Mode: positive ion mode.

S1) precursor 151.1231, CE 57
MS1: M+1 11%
57.0704:9[C4H9+ (loss of C5H6N2)] 71.0861:22[C5H11+ (loss of C4H4N2)] 81.0452:68[C4H5N2+ (loss of C5H10)] 95.0607:21[C5H7N2+ (loss of C4H8)] 123.0918:3[C7H11N2+ (loss of C2H4)] 151.1231:100[C9H15N2+ precursor]
Assignment: Ion formula C9H15N2+; adduct and structure open. (p = 1.00). It comes off at 0.9 min.

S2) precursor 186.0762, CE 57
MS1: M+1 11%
56.0501:7[C3H6N+ (loss of C5H6O4)] 61.0290:6[C2H5O2+ (loss of C6H7NO2)] 84.0449:100[C4H6NO+ (loss of C4H6O3)] 95.0607:4 105.0703:16 106.0736:25 126.0552:84[C6H8NO2+ (loss of C2H4O2)] 186.0766:16[C8H12NO4+ precursor]
Assignment: Ion formula C8H12NO4+; adduct and structure open. (p = 0.99). It comes off at 0.9 min.

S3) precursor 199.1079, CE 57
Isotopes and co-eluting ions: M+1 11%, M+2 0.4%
53.0391:4[C4H5+ (loss of C5H10N2O3)] 61.0290:9[C2H5O2+ (loss of C7H10N2O)] 66.0344:10[C4H4N+ (loss of C5H11NO3)] 80.0500:19[C5H6N+ (loss of C4H9NO3)] 94.0655:4[C6H8N+ (loss of C3H7NO3)] 107.0609:6[C6H7N2+ (loss of C3H8O3)] 108.0686:17[C6H8N2+•] 109.0763:18[C6H9N2+ (loss of C3H6O3)] 111.0555:5[C5H7N2O+ (loss of C4H8O2)] 121.0763:62[C7H9N2+ (loss of C2H6O3)] 125.0712:20[C6H9N2O+ (loss of C3H6O2)] 133.0762:27[C8H9N2+ (loss of CH6O3)] 135.0918:43[C8H11N2+ (loss of CH2O2 + H2O)] 137.0713:11[C7H9N2O+ (loss of C2H6O2)] 145.0759:8[C9H9N2+ (loss of 3 H2O)] 151.0866:5[C8H11N2O+ (loss of CH4O2)] 163.0867:77[C9H11N2O+ (loss of 2 H2O)] 181.0973:54[C9H13N2O2+ (loss of H2O)] 199.1078:100[C9H15N2O3+ precursor]
Assignment: Ion C9H15N2O3+, likely [M+H]+ of C9H14N2O3; structure open. Class: Diazines. (p = 1.00). It comes off at 1.0 min.
Candidates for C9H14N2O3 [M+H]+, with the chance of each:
- 4-(6-methylpyrazin-2-yl)butane-1,2,3-triol, Cc1cncc(CC(O)C(O)CO)n1, p=0.16
- 2-Methyl-3-(2',3',4'-trihydroxybutyl)pyrazine, Cc1nccnc1CC(O)C(O)CO, p=0.13
- not listed, p=0.71

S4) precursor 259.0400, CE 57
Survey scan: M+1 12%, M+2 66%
97.0764:91[C5H9N2+ from *C(C)C1=NCCN1] 98.0842:100 259.0401:64[C11H13Cl2N2O+ precursor]
Assignment: Lofexidine, CC(Oc1c(Cl)cccc1Cl)C1=NCCN1; C11H12Cl2N2O, [M+H]+. No standard was run. Class: Benzene and substituted derivatives. (p = 0.92). It comes off at 0.9 min.
Candidates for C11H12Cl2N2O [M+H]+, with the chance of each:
- Lofexidine, CC(Oc1c(Cl)cccc1Cl)C1=NCCN1, p=0.92
- not listed, p=0.08

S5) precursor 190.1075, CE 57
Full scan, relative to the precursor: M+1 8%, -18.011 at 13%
55.0548:10[C4H7+ (loss of C4H9NO4)] 56.0501:10[C3H6N+ (loss of C5H10O4)] 84.0813:56[C5H10N+ (loss of C3H6O4)] 144.1021:100[C7H14NO2+ (loss of CH2O2)] 190.1096:4[C8H16NO4+ precursor]
Assignment: Ion formula C8H16NO4+; adduct and structure open. Class: Carboxylic acids and derivatives. (p = 1.00). It comes off at 1.0 min.

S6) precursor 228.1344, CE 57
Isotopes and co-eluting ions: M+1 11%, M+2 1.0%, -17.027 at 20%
69.0704:8[C5H9+ (loss of C5H9N3O3)] 73.0402:4[C2H5N2O+ (loss of C8H13NO2)] 85.0401:35[C3H5N2O+ (loss of C7H13NO2)] 86.0969:11[C5H12N+ (loss of C5H6N2O3)] 96.0811:8[C6H10N+ (loss of C4H8N2O3)] 113.0348:9[C4H5N2O2+ (loss of C6H13NO)] 113.1077:21[C6H13N2+ (loss of C4H5NO3)] 141.1024:51[C7H13N2O+ (loss of C3H5NO2)] 169.0973:14[C8H13N2O2+ (loss of C2H5NO)] 211.1079:100[C10H15N2O3+ (loss of NH3)] 228.1348:5[C10H18N3O3+ precursor]
Assignment: Ion C10H18N3O3+, likely [M+H]+ of C10H17N3O3; structure open. Class: Carboxylic acids and derivatives. (p = 0.90). It comes off at 0.9 min.
Candidates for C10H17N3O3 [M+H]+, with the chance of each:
- Cordycedipeptide A, CCC(C)C1NC(=O)C(CC(N)=O)NC1=O, p=0.39
- CC(C)CC1NC(=O)C(CC(N)=O)NC1=O, p=0.20
- not listed, p=0.41

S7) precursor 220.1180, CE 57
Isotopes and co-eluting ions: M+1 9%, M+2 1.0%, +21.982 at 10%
56.0136:4 57.0705:6[C4H9+ (loss of C5H9NO5)] 67.0548:9[C5H7+ (loss of C4H11NO5)] 70.0293:12[C3H4NO+ (loss of C6H14O4)] 72.0450:9[C3H6NO+ (loss of C6H12O4)] 85.0653:9[C5H9O+ (loss of C4H9NO4)] 90.0554:100[C3H8NO2+ (loss of C6H10O3)] 95.0496:6[C6H7O+ (loss of C3H11NO4)] 98.0241:10[C4H4NO2+ (loss of C5H14O3)] 103.0757:7[C5H11O2+ from *C(O)C(C)(C)CO] 116.0345:15[C4H6NO3+ from *C(=O)NCCC(=O)O] 124.0758:14[C7H10NO+ (loss of C2H8O4)] 142.0861:6[C7H12NO2+ (loss of C2H6O3)] 184.0969:20[C9H14NO3+ (loss of 2 H2O)] 202.1075:43[C9H16NO4+ (loss of H2O)] 220.1180:81[C9H18NO5+ precursor]
Assignment: [M+H]+, C9H17NO5, CC(C)(CO)C(O)C(=O)NCCC(=O)O, pantothenic acid [level 2]. (Organic oxygen compounds / Organooxygen compounds). It comes off at 1.0 min.

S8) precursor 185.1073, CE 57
57.9354:5 60.0450:7 70.0657:29[C4H8N+ (loss of C8H5N)] 79.0547:12[C6H7+ (loss of C6H6N2)] 95.0496:7 98.0605:4 103.0546:8[C8H7+ (loss of C4H6N2)] 105.0702:100[C8H9+ (loss of C4H4N2)] 110.0652:5 116.9722:12 117.9800:8 157.0974:4 185.1083:9[C12H13N2+ precursor]
Assignment: Ion C12H13N2+, likely [M]+ of C12H13N2; structure open. (p = 0.93). It comes off at 0.9 min.
Candidates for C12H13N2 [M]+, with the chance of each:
- 1-[(3-methylphenyl)methyl]pyrazin-1-ium, Cc1cccc(C[n+]2ccncc2)c1, p=0.43
- 1-[(4-methylphenyl)methyl]pyrazin-1-ium, Cc1ccc(C[n+]2ccncc2)cc1, p=0.14
- 1-[(2-methylphenyl)methyl]pyrazin-1-ium, Cc1ccccc1C[n+]1ccncc1, p=0.07
- 1-(2-phenylethyl)pyrazin-1-ium, c1ccc(CC[n+]2ccncc2)cc1, p=0.04
- not listed, p=0.32

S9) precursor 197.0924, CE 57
55.0548:14[C4H7+ (loss of C5H6N2O3)] 56.0501:6[C3H6N+ (loss of C6H7NO3)] 69.0705:11[C5H9+ (loss of C4H4N2O3)] 70.0657:5[C4H8N+ (loss of C5H5NO3)] 72.0813:30[C4H10N+ (loss of C5H3NO3)] 82.0657:21[C5H8N+ (loss of C4H5NO3)] 84.0449:54[C4H6NO+ (loss of C5H7NO2)] 85.0401:33[C3H5N2O+ (loss of C6H8O2)] 86.0969:30 99.0921:52[C5H11N2+ (loss of C4H2O3)] 113.0349:4[C4H5N2O2+ (loss of C5H8O)] 123.0919:7[C7H11N2+ (loss of C2H2O3)] 127.0868:100[C6H11N2O+ (loss of C3H2O2)] 129.0660:15[C5H9N2O2+ (loss of C4H4O)] 151.0325:5 155.0816:22[C7H11N2O2+ (loss of C2H2O)] 197.0920:35[C9H13N2O3+ precursor]
Assignment: Ion formula C9H13N2O3+; adduct and structure open. (p = 0.92). It comes off at 1.1 min.

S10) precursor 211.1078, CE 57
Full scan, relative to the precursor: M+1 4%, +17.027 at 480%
69.0704:17[C5H9+ (loss of C5H6N2O3)] 73.0402:8[C2H5N2O+ (loss of C8H10O2)] 84.0813:5[C5H10N+ (loss of C5H5NO3)] 85.0401:65[C3H5N2O+ (loss of C7H10O2)] 86.0969:15[C5H12N+ (loss of C5H3NO3)] 96.0812:16[C6H10N+ (loss of C4H5NO3)] 113.0348:15[C4H5N2O2+ (loss of C6H10O)] 113.1077:47[C6H13N2+ (loss of C4H2O3)] 141.1024:100[C7H13N2O+ (loss of C3H2O2)] 169.0973:27[C8H13N2O2+ (loss of C2H2O)] 211.1078:41[C10H15N2O3+ precursor]
Assignment: Ion formula C10H15N2O3+; adduct and structure open. Class: Carboxylic acids and derivatives. (p = 0.94). It comes off at 0.9 min.

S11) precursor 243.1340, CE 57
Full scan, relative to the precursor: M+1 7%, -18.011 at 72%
53.0392:6[C4H5+ (loss of C7H14N2O4)] 56.0501:8[C3H6N+ (loss of C8H13NO4)] 69.0705:4[C5H9+ (loss of C6H10N2O4)] 70.0657:5[C4H8N+ (loss of C7H11NO4)] 84.0449:76[C4H6NO+ (loss of C7H13NO3)] 85.0483:8 86.0969:88[C5H12N+ (loss of C6H7NO4)] 87.1001:11 91.0547:15[C7H7+ (loss of C4H12N2O4)] 93.0704:11[C7H9+ (loss of C4H10N2O4)] 95.0495:17[C6H7O+ (loss of C5H12N2O3)] 103.0546:18[C8H7+ (loss of C3H12N2O4)] 105.0448:7[C6H5N2+ (loss of C5H14O4)] 105.0702:18[C8H9+ (loss of C3H10N2O4)] 121.0650:100[C8H9O+ (loss of C3H10N2O3)] 123.0919:23[C7H11N2+ (loss of C4H8O4)] 129.0661:5[C5H9N2O2+ (loss of C6H10O2)] 197.1286:51[C10H17N2O2+ (loss of CH2O2)] 198.1320:15 225.1234:53[C11H17N2O3+ (loss of H2O)] 226.1269:39
Assignment: Ion C11H19N2O4+, likely [M+H]+ of C11H18N2O4; structure open. (p = 0.99). It comes off at 0.9 min.
Candidates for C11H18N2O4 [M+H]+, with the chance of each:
- CC(C)CC1NC(=O)C(CCC(=O)O)NC1=O, p=0.48
- 3-(5-butan-2-yl-3,6-dioxopiperazin-2-yl)propanoic acid, CCC(C)C1NC(=O)C(CCC(=O)O)NC1=O, p=0.04
- not listed, p=0.48

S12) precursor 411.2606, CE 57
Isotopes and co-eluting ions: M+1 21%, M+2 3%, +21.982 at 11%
56.0501:34[C3H6N+] 70.0657:100[C4H8N+] 98.0968:9[C6H12N+] 112.1125:9[C7H14N+] 113.0710:4[C5H9N2O+] 141.1389:4[C8H17N2+] 153.1024:32[C8H13N2O+] 169.1338:13[C9H17N2O+] 197.1284:13[C10H17N2O2+] 215.1393:57[C10H19N2O3+ (loss of C10H16N2O2)] 298.1760:17[C14H24N3O4+ (loss of C6H11NO)] 411.2607:14[C20H35N4O5+ precursor]
Assignment: Ion C20H35N4O5+, likely [M+H]+ of C20H34N4O5; structure open. Class: Polypeptides. (p = 0.98). It comes off at 1.0 min.

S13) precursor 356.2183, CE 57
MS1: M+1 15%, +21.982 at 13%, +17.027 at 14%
56.0502:4[C3H6N+] 69.0705:8[C5H9+] 84.0448:34[C4H6NO+] 86.0968:100[C5H12N+] 129.0658:6[C5H9N2O2+] 132.1020:71[C6H14NO2+] 197.1285:30[C10H17N2O2+ (loss of C7H13NO3)] 225.1238:8[C11H17N2O3+ (loss of C6H13NO2)]
Assignment: Ion formula C17H30N3O5+; adduct and structure open. (p = 1.00). It comes off at 1.0 min.

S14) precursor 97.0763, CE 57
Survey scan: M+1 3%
54.0344:10[C3H4N+ (loss of C2H5N)] 56.0499:1[C3H6N+ (loss of C2H3N)] 67.9406:1 68.0500:5[C4H6N+ (loss of CH3N)] 69.0451:1[C3H5N2+ (loss of C2H4)] 70.8800:1 97.0764:100[C5H9N2+ precursor]
Assignment: Ion formula C5H9N2+; adduct and structure open. (p = 0.98). It comes off at 0.9 min.

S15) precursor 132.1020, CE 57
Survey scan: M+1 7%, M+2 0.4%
69.0704:8[C5H9+ (loss of CH5NO2)] 86.0969:100[C5H12N+ (loss of CH2O2)]
Assignment: Ion formula C6H14NO2+; adduct and structure open. Class: Carboxylic acids and derivatives. Possibly formed in the source. (p = 1.00). It comes off at 1.0 min.

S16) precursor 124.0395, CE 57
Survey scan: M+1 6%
53.0392:3[C4H5+ (loss of C2HNO2)] 78.0343:4[C5H4N+ (loss of CH2O2)] 80.0500:28[C5H6N+ (loss of CO2)] 83.0608:3 96.0448:21[C5H6NO+ (loss of CO)] 124.0395:100[C6H6NO2+ precursor]
Assignment: Neutral formula C6H5NO2 ([M+H]+); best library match nicotinic acid, SMILES c1ccncc1C(=O)O. Ambiguous: Isonicotinic acid (O=C(O)c1ccncc1) fits too. It comes off at 1.1 min.

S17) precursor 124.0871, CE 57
53.0392:13[C4H5+ (loss of C2H5N3)] 78.0343:16[C5H4N+ (loss of CH6N2)] 80.0500:100[C5H6N+ (loss of CH4N2)] 83.0608:11[C4H7N2+ (loss of C2H3N)] 96.0448:76 124.0871:65[C6H10N3+ precursor]
Assignment: Ion C6H10N3+, likely [M+H]+ of C6H9N3; structure open. (p = 0.99). It comes off at 1.0 min.
Candidates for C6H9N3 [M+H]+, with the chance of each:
- benzene-1,3,5-triamine, Nc1cc(N)cc(N)c1, p=0.12
- 2,5-dimethylpyrimidin-4-amine, Cc1ncc(C)c(N)n1, p=0.05
- 2-amino-4,6-dimethylpyrimidine, Cc1cc(C)nc(N)n1, p=0.04
- not listed, p=0.79

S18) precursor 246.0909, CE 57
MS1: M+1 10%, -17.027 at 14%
56.0501:15[C3H6N+ (loss of C6H10N2O3S)] 61.0112:29[C2H5S+ (loss of C7H11N3O3)] 84.0447:5[C4H6NO+ (loss of C5H10N2O2S)] 98.0239:4[C4H4NO2+ (loss of C5H12N2OS)] 98.0478:5 111.0556:23[C5H7N2O+ (loss of C4H9NO2S)] 125.0349:7[C5H5N2O2+ (loss of C4H11NOS)] 139.0504:15[C6H7N2O2+ (loss of C3H9NOS)] 143.1259:5 159.0588:21[C6H11N2OS+ (loss of C3H5NO2)] 181.0609:55[C8H9N2O3+ (loss of CH7NS)] 184.0426:10[C8H10NO2S+ (loss of CH6N2O)] 187.0538:6[C7H11N2O2S+ (loss of C2H5NO)] 198.0867:6 229.0644:100[C9H13N2O3S+ (loss of NH3)] 246.0938:8[C9H16N3O3S+ precursor]
Assignment: Ion C9H16N3O3S+, likely [M+H]+ of C9H15N3O3S; structure open. (p = 0.96). It comes off at 1.0 min.
Candidates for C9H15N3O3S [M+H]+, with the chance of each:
- CSCCC1NC(=O)C(CC(N)=O)NC1=O (in silico), p=0.17
- not listed, p=0.83

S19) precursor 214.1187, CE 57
51.0236:11[C4H3+ (loss of C5H13N3O3)] 53.0392:30[C4H5+ (loss of C5H11N3O3)] 55.0548:5[C4H7+ (loss of C5H9N3O3)] 57.0704:8[C4H9+ (loss of C5H7N3O3)] 72.0813:19[C4H10N+ (loss of C5H6N2O3)] 72.9377:8 77.0390:16[C6H5+ (loss of C3H11N3O3)] 82.0656:12[C5H8N+ (loss of C4H8N2O3)] 85.0401:15[C3H5N2O+ (loss of C6H11NO2)] 95.0495:100[C6H7O+ (loss of C3H9N3O2)] 99.0920:19[C5H11N2+ (loss of C4H5NO3)] 105.0450:37[C6H5N2+ (loss of C3H11NO3)] 113.9639:6 127.0868:48[C6H11N2O+ (loss of C3H5NO2)] 141.0006:79 155.0815:12[C7H11N2O2+ (loss of C2H5NO)] 158.0271:62 197.0922:88[C9H13N2O3+ (loss of NH3)] 214.1190:5[C9H16N3O3+ precursor]
Assignment: Ion C9H16N3O3+, likely [M+H]+ of C9H15N3O3; structure open. (p = 0.95). It comes off at 1.1 min.
Candidates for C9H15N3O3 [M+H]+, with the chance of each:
- 2-[(2S,5S)-3,6-dioxo-5-propan-2-ylpiperazin-2-yl]acetamide, CC(C)C1NC(=O)C(CC(N)=O)NC1=O (in silico), p=0.14
- N-[1-(2,5-dioxoimidazolidin-4-yl)-2-methylpropyl]acetamide, CC(=O)NC(C(C)C)C1NC(=O)NC1=O, p=0.03
- not listed, p=0.83

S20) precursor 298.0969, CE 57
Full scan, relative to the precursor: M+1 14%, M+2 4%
61.0113:9[C2H5S+] 75.0269:4[C3H7S+] 119.0355:8[C5H3N4+ (loss of C6H13NO3S)] 136.0620:100[C5H6N5+ protonated adenine] 298.0969:10[C11H16N5O3S+ precursor]
Assignment: 5'-methylthioadenosine, C11H15N5O3S, [M+H]+, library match (level 2). SMILES CSCC1OC(n2cnc3c(N)ncnc32)C(O)C1O. It comes off at 0.9 min.

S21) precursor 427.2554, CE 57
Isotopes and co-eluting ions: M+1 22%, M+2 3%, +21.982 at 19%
70.0657:100[C4H8N+] 72.0449:8[C3H6NO+] 83.0608:9[C4H7N2+] 86.0969:13[C5H12N+] 127.0867:10[C6H11N2O+] 128.1071:25[C7H14NO+] 139.1230:12[C8H15N2+] 155.0815:9[C7H11N2O2+] 167.1181:9[C9H15N2O+] 185.1284:6[C9H17N2O2+] 195.1129:42[C10H15N2O2+] 213.1234:15[C10H17N2O3+] 215.1390:61[C10H19N2O3+] 272.1606:26[C12H22N3O4+ (loss of C8H13NO2)] 310.1753:5 314.1713:4[C14H24N3O5+ (loss of C6H11NO)] 409.2445:8[C20H33N4O5+ (loss of H2O)] 427.2551:8[C20H35N4O6+ precursor]
Assignment: Ion C20H35N4O6+, likely [M+H]+ of C20H34N4O6; structure open. Class: Polypeptides. (p = 0.89). It comes off at 1.1 min.
Candidates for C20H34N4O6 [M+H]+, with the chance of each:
- CC(=O)NC(CC(C)C)C(=O)NCC(=O)N1CCCC1C(=O)NC(C(=O)O)C(C)C (in silico), p=0.12
- not listed, p=0.88

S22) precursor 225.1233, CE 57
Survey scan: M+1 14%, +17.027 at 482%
56.0501:10[C3H6N+ (loss of C8H11NO3)] 69.0704:5[C5H9+ (loss of C6H8N2O3)] 84.0449:91[C4H6NO+ (loss of C7H11NO2)] 86.0969:100[C5H12N+ (loss of C6H5NO3)] 129.0661:13[C5H9N2O2+ (loss of C6H8O)] 141.0662:5[C6H9N2O2+ (loss of C5H8O)] 197.1286:61[C10H17N2O2+ (loss of CO)] 225.1234:29[C11H17N2O3+ precursor]
Assignment: Ion formula C11H17N2O3+; adduct and structure open. Class: Carboxylic acids and derivatives. (p = 1.00). It comes off at 1.0 min.

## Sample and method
Mass spectrometer: Thermo Q Exactive HF hybrid Orbitrap
Medium: Brain Heart Infusion
Run type: medium control
Treatment: Lofexidinehydrochloride
Dose: 20 µM
Material: bacterial growth medium
Sample: sample source: bacterial growth media
Dataset: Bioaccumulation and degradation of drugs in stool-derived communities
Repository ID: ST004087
